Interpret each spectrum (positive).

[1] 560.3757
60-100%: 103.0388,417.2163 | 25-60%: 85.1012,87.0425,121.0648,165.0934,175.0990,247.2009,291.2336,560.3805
Assigned ions: 417.2163 C20H33O9+, 291.2336 C19H31O2+, 103.0388 C4H7O3+. Composition C29H54NO9+; not identified further. Eluted at 249 s.

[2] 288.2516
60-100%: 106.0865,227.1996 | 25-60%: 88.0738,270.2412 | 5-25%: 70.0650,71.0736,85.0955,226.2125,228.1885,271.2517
Lauryl diethanolamide, CCCCCCCCCCCC(=O)N(CCO)CCO or a close isomer (C16H33NO3, [M+H]+). Class: Fatty Acyls. Eluted at 209 s.
Possible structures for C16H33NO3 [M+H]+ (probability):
Lauryl diethanolamide, CCCCCCCCCCCC(=O)N(CCO)CCO (15%)
something else (85%)

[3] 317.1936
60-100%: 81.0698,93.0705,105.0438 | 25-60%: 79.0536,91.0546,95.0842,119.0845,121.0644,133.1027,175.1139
CCCC(O)CC1CC(O)C=CC(O)C(O)C(C)(C)C(=O)O1; C16H28O6, [M+H]+. No standard was run. Class: Oxocins. Eluted at 137 s.
Possible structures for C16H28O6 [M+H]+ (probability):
CCCC(O)CC1CC(O)C=CC(O)C(O)C(C)(C)C(=O)O1 (100%)
something else (0%)

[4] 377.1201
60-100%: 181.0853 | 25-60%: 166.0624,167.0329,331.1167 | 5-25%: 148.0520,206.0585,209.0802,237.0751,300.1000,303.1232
C19H21O8+; most likely C19H20O8 as [M+H]+. No structure assigned. Eluted at 153 s.
Possible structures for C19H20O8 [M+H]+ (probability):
COc1cc(O)c2c(c1)OC(c1cc(OC)c(OC)c(OC)c1)C(O)C2=O (48%)
something else (52%)

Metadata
Instrument: Maxis II HD Bruker q-TOF
Sample: run type: standard; material: 2-(7-methoxy-2-oxochromen-8-yl)-3-methylbut-2-enal
Data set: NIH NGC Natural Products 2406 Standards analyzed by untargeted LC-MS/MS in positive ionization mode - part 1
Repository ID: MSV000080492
